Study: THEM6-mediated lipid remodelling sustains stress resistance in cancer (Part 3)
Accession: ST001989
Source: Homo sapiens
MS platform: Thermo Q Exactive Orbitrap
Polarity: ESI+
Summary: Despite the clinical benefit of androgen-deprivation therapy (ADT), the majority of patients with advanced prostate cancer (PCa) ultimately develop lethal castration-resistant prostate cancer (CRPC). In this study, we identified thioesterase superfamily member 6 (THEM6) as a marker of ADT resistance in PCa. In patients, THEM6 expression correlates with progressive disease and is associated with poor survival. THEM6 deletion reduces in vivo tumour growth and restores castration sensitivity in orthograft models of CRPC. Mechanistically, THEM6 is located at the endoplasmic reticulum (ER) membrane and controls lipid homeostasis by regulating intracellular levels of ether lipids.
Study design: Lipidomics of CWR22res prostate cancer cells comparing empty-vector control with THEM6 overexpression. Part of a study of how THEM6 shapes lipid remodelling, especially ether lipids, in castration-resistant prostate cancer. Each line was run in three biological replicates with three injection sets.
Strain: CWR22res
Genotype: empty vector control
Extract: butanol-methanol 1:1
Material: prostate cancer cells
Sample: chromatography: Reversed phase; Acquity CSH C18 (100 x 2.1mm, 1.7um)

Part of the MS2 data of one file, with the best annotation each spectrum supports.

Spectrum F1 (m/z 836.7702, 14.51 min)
MAJOR (>50%): 537.4858 [C34H65O4+] 549.4869 [C35H65O4+] 563.5020 [C36H67O4+]
MODERATE (10-50%): 565.5197 [C36H69O4+] 577.5168 [C37H69O4+] 591.5317 [C38H71O4+]
MINOR (<10%): 71.0853 [C5H11+] 81.0697 [C6H9+] 83.0854 [C6H11+] 95.0853 [C7H11+] 97.1010 [C7H13+] 109.1012 [C8H13+] 265.2513 [C18H33O+] 623.6458
Result: Level 3: TG 49:1 | C52H98O6 | [M+NH4]+.

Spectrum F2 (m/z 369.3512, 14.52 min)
MAJOR (>50%): 369.3503 [C27H45+ (precursor)]
MODERATE (10-50%): 109.1014 [C8H13+] 135.1168 [C10H15+] 147.1166 [C11H15+] 149.1328 [C11H17+] 161.1326 [C12H17+]
MINOR (<10%): 95.0854 [C7H11+] 163.1481 [C12H19+] 175.1483 [C13H19+ (C14H26 lost)] 189.1623 [C14H21+ (C13H24 lost)] 215.1797 [C16H23+ (C11H22 lost)] 243.2105 [C18H27+ (C9H18 lost)] 257.2245 [C19H29+ (C8H16 lost)] 259.2421 [C19H31+ (C8H14 lost)]
Result: Composition C27H45+; not identified further. Class: Steroids and steroid derivatives. Confidence 1.00.

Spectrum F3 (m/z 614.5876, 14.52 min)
MAJOR (>50%): 369.3502 [C27H45+]
MODERATE (10-50%): 62.9941 83.9729 261.8480 371.6929 437.3910 478.6621
Result: cholesteryl ester; CE 14:0; C41H72O2; [M+NH4]+.

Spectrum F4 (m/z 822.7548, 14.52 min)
MAJOR (>50%): 523.4715 [C33H63O4+] 549.4860 [C35H65O4+]
MODERATE (10-50%): 551.5021 [C35H67O4+] 577.5176 [C37H69O4+]
MINOR (<10%): 61.0541 71.0854 [C5H11+] 81.0697 [C6H9+] 95.0853 [C7H11+] 109.1006 [C8H13+] 239.2361 [C16H31O+] 313.2735 [C19H37O3+]
Result: triacylglycerol; TG 48:1; C51H96O6; [M+NH4]+.

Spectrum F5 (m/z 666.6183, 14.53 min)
MAJOR (>50%): 369.3503 [C27H45+]
MINOR (<10%): 135.1166 [C10H15+] 147.1164 [C11H15+] 161.1324 [C12H17+] 243.2113 283.7822 542.1840
Result: Lipid: CE 18:2 (C45H76O2, [M+NH4]+).

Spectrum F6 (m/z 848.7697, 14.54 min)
MAJOR (>50%): 549.4860 [C35H65O4+] 575.5009 [C37H67O4+] 577.5165 [C37H69O4+]
MODERATE (10-50%): 95.0856 [C7H11+] 265.2527 [C18H33O+] 313.2735 [C19H37O3+] 523.4704 [C33H63O4+] 551.5031 [C35H67O4+] 603.5339 [C39H71O4+]
MINOR (<10%): 81.0700 [C6H9+] 83.0854 [C6H11+] 97.1013 [C7H13+] 239.2365 [C16H31O+] 339.2878 [C21H39O3+]
Result: [M+NH4]+ of TG 50:2, C53H98O6 (rule-based lipid annotation).

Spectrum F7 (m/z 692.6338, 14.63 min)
MAJOR (>50%): 369.3501 [C27H45+]
MINOR (<10%): 109.1007 [C8H13+] 135.1157 [C10H15+] 147.1166 [C11H15+] 149.1316 [C11H17+] 161.1319 [C12H17+] 175.1481 [C13H19+]
Result: Level 3: CE 20:3 | C47H78O2 | [M+NH4]+.

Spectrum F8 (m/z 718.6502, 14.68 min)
MAJOR (>50%): 369.3493 [C27H45+]
MODERATE (10-50%): 137.8299 140.8583 161.1315 [C12H17+] 164.1040
Result: Lipid: CE 22:4 (C49H80O2, [M+NH4]+). The chain is known only by its carbons and double bonds.

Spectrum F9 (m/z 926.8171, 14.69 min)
MAJOR (>50%): 603.5263 605.5459 [C39H73O4+] 625.5143 [C41H69O4+] 653.5497 [C43H73O4+]
MODERATE (10-50%): 64.8975 92.0266 97.1010 [C7H13+] 166.9104
Result: C59H108NO6+; most likely C59H104O6 as [M+NH4]+. No structure assigned. Class: Glycerolipids. Confidence 0.99.

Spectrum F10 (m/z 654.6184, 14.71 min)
MAJOR (>50%): 262.9060 369.3507 [C27H45+]
MODERATE (10-50%): 147.1166 [C11H15+]
MINOR (<10%): 161.1318 [C12H17+] 171.9357 243.2122 257.8471 652.5204
Result: Fragments are those of a cholesteryl ester. Mass fits CE 17:1, C44H76O2, as [M+NH4]+.

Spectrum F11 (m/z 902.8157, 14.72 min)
MAJOR (>50%): 603.5329 [C39H71O4+]
MINOR (<10%): 67.0596 265.2515 [C18H33O+]
Result: Level 3: TG 54:3 | C57H104O6 | [M+NH4]+. Sum composition; the individual chains are not resolved.

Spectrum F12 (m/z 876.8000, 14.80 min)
MAJOR (>50%): 577.5173 [C37H69O4+]
MODERATE (10-50%): 603.5328 [C39H71O4+]
MINOR (<10%): 95.0853 [C7H11+] 265.2514 [C18H33O+] 575.5018 [C37H67O4+] 605.5491 [C39H73O4+]
Result: triacylglycerol; TG 52:2; C55H102O6; [M+NH4]+.

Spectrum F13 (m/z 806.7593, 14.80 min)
MAJOR (>50%): 549.4870 [C35H65O4+]
MINOR (<10%): 81.0697 [C6H9+] 118.1372 208.0328 239.2360 [C16H31O+] 256.9977 344.1526 346.9250 523.4688 [C33H63O4+] 535.3328 560.9463
Result: Tentative composition C51H100NO5+.

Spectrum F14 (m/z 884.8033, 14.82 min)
MAJOR (>50%): 537.5233 [C35H69O3+] 611.5333
MODERATE (10-50%): 71.0854 [C5H11+] 85.1009 [C6H13+] 125.1150 210.0568 231.8564 579.2997
Result: C57H106NO5+; most likely C57H102O5 as [M+NH4]+. No structure assigned. Class: Glycerolipids. Confidence 0.98.

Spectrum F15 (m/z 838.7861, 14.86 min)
MAJOR (>50%): 565.5172 [C36H69O4+]
MODERATE (10-50%): 537.4858 [C34H65O4+] 551.5020 [C35H67O4+]
MINOR (<10%): 95.0853 [C7H11+] 579.5331 [C37H71O4+]
Result: Lipid: TG 49:0 (C52H100O6, [M+NH4]+). Only the total of carbons and double bonds is known.

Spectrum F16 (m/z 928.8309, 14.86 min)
MAJOR (>50%): 603.5322 [C39H71O4+] 629.5481 [C41H73O4+]
MODERATE (10-50%): 81.0698 [C6H9+] 95.0855 [C7H11+] 265.2533 289.2530 [C20H33O+] 339.2895 [C21H39O3+] 577.5158 [C37H69O4+] 605.5480 [C39H73O4+] 627.5327 [C41H71O4+] 655.5596
MINOR (<10%): 83.0855 [C6H11+] 109.1015 [C8H13+] 631.5634 [C41H75O4+]
Result: [M+NH4]+ of TG 56:4, C59H106O6 (rule-based lipid annotation).

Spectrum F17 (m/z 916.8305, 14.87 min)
MAJOR (>50%): 617.5482 [C40H73O4+]
MODERATE (10-50%): 603.5327 [C39H71O4+]
MINOR (<10%): 83.0852 [C6H11+] 97.1008 [C7H13+] 123.1165 [C9H15+] 265.2518 [C18H33O+] 318.9229 589.5173 [C38H69O4+] 617.4545 631.5635 [C41H75O4+] 685.1689
Result: Level 3: TG 55:3 | C58H106O6 | [M+NH4]+. Sum composition; the individual chains are not resolved.

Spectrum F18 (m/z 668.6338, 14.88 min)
MAJOR (>50%): 369.3502 [C27H45+]
MINOR (<10%): 135.1162 [C10H15+] 147.1163 [C11H15+] 149.1317 [C11H17+] 161.1317 [C12H17+] 175.1466 [C13H19+] 203.1779 [C15H23+]
Result: Lipid: CE 18:1 (C45H78O2, [M+NH4]+). Double-bond position and branching are not determined.

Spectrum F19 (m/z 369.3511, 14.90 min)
MAJOR (>50%): 369.3501 [C27H45+ (precursor)]
MODERATE (10-50%): 135.1165 [C10H15+] 147.1163 [C11H15+] 161.1321 [C12H17+] 175.1477 [C13H19+ (C14H26 lost)]
MINOR (<10%): 81.0695 [C6H9+] 83.0853 [C6H11+] 95.0853 [C7H11+] 109.1008 [C8H13+] 123.1164 [C9H15+] 149.1321 [C11H17+] 189.1628 [C14H21+ (C13H24 lost)] 215.1781 [C16H23+ (C11H22 lost)] 243.2100 [C18H27+ (C9H18 lost)]
Result: Composition C27H45+; not identified further. Class: Steroids and steroid derivatives. Confidence 1.00.

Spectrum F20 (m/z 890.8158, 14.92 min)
MAJOR (>50%): 591.5328 [C38H71O4+]
MODERATE (10-50%): 577.5175 [C37H69O4+] 589.5170 [C38H69O4+] 603.5330 [C39H71O4+] 605.5483 [C39H73O4+] 617.5482 [C40H73O4+]
MINOR (<10%): 81.0696 [C6H9+] 83.0853 [C6H11+] 95.0853 [C7H11+] 97.1009 [C7H13+] 109.1008 [C8H13+] 265.2517 [C18H33O+] 563.5016 [C36H67O4+]
Result: Lipid: TG 53:2 (C56H104O6, [M+NH4]+).

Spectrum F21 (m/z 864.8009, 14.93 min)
MAJOR (>50%): 565.5173 [C36H69O4+] 577.5171 [C37H69O4+] 591.5328 [C38H71O4+]
MODERATE (10-50%): 551.5018 [C35H67O4+] 563.5018 [C36H67O4+] 579.5331 [C37H71O4+]
MINOR (<10%): 71.0854 [C5H11+] 81.0696 [C6H9+] 95.0853 [C7H11+] 97.1009 [C7H13+] 109.1010 [C8H13+] 239.2364 [C16H31O+] 265.2516 [C18H33O+] 605.5482 [C39H73O4+]
Result: [M+NH4]+ of TG 51:1, C54H102O6 (rule-based lipid annotation). Only the total of carbons and double bonds is known.

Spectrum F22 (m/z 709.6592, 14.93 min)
MAJOR (>50%): 59.0605 [C2H7N2+]
MINOR (<10%): 239.0845 301.3445 318.1077 379.3936 [C26H51O+]
Result: Composition C47H85N2O2+; not identified further. This ion alone may not settle the call. Confidence 0.95.

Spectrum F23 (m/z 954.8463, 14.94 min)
MAJOR (>50%): 605.5464 [C39H73O4+] 653.5433 655.5624 [C43H75O4+]
MODERATE (10-50%): 88.0475 157.1609 288.1749 [C21H22N+] 297.2578 [C22H33+] 392.2433 [C22H34NO5+] 679.3235 894.5572
Result: Composition C61H112NO6+; not identified further. Class: Glycerolipids. Confidence 1.00.

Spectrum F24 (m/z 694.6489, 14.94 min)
MAJOR (>50%): 369.3499 [C27H45+]
MODERATE (10-50%): 161.1323 [C12H17+]
MINOR (<10%): 93.0174 109.1012 [C8H13+] 135.1156 [C10H15+] 149.1317 [C11H17+] 243.2105 [C18H27+] 493.0731 504.7891 619.3643
Result: Level 3: CE 20:2 | C47H80O2 | [M+NH4]+.

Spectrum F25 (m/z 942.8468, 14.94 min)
MAJOR (>50%): 603.5306 [C39H71O4+] 643.5621 [C42H75O4+]
MODERATE (10-50%): 97.9256 136.8768 300.3316 410.7325 582.0591
Result: Level 3: TG 57:4 | C60H108O6 | [M+NH4]+.

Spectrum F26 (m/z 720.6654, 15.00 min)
MAJOR (>50%): 369.3497 [C27H45+]
MODERATE (10-50%): 82.9438 600.4705
MINOR (<10%): 61.9796 64.9665
Result: Level 3: CE 22:3 | C49H82O2 | [M+NH4]+. Double-bond position and branching are not determined.

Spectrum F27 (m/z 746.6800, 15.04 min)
MAJOR (>50%): 369.3509 [C27H45+]
MODERATE (10-50%): 329.7663 358.8247 546.4632 [C38H60NO+] 578.9127
Result: Composition C51H88NO2+; not identified further. Class: Steroids and steroid derivatives. Confidence 0.97.

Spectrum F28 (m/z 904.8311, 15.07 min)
MAJOR (>50%): 605.5488 [C39H73O4+]
MODERATE (10-50%): 577.5176 [C37H69O4+] 603.5331 [C39H71O4+] 631.5641 [C41H75O4+]
MINOR (<10%): 83.0854 [C6H11+] 95.0853 [C7H11+] 265.2516 [C18H33O+]
Result: triacylglycerol; TG 54:2; C57H106O6; [M+NH4]+.

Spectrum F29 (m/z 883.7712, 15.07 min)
MAJOR (>50%): 883.7690 [C55H104NaO6+ (precursor)]
MINOR (<10%): 93.1281 158.9949 180.9454 281.9049 464.9187 577.5181 [C37H69O4+] 579.5301 580.5264 599.4995 [C37H68NaO4+] 601.5176 605.5494 [C39H73O4+] 627.5326 [C39H72NaO4+] 879.1542
Result: C55H104NaO6+; most likely C55H104O6 as [M+Na]+. No structure assigned. Class: Glycerolipids. Confidence 0.95.

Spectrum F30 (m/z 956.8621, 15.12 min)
MAJOR (>50%): 657.5788 [C43H77O4+]
MODERATE (10-50%): 95.0853 [C7H11+] 105.1256 276.8399 522.3697 603.5334 [C39H71O4+] 629.5430 631.5615 [C41H75O4+] 659.5875 721.4570
MINOR (<10%): 97.1009 [C7H13+]
Result: [M+NH4]+ of TG 58:4, C61H110O6 (rule-based lipid annotation). Sum composition; the individual chains are not resolved.

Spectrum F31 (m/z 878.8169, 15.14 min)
MAJOR (>50%): 577.5172 [C37H69O4+] 579.5329 [C37H71O4+] 605.5484 [C39H73O4+]
MODERATE (10-50%): 551.5025 [C35H67O4+]
MINOR (<10%): 71.0854 [C5H11+] 81.0697 [C6H9+] 83.0854 [C6H11+] 95.0853 [C7H11+] 97.1008 [C7H13+] 109.1009 [C8H13+] 239.2363 [C16H31O+] 265.2519 [C18H33O+]
Result: Level 3: TG 52:1 | C55H104O6 | [M+NH4]+.

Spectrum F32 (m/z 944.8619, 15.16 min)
MAJOR (>50%): 617.5526 645.5823 [C42H77O4+]
MODERATE (10-50%): 99.0353 120.0548 334.3011 603.5290 631.5632 [C41H75O4+]
Result: Level 3: TG 57:3 | C60H110O6 | [M+NH4]+.

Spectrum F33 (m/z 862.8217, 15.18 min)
MAJOR (>50%): 563.5381 [C37H71O3+] 589.5538 [C39H73O3+]
MODERATE (10-50%): 69.0698 [C5H9+] 71.0854 [C5H11+] 83.0853 [C6H11+] 97.1009 [C7H13+] 111.1165 [C8H15+] 577.5170 [C37H69O4+]
MINOR (<10%): 81.0697 [C6H9+] 85.1010 [C6H13+] 95.0852 [C7H11+] 109.1008 [C8H13+] 125.1322 [C9H17+] 307.2986 [C21H39O+]
Result: C55H108NO5+; most likely C55H104O5 as [M+NH4]+. No structure assigned. Class: Glycerolipids. Confidence 0.99.
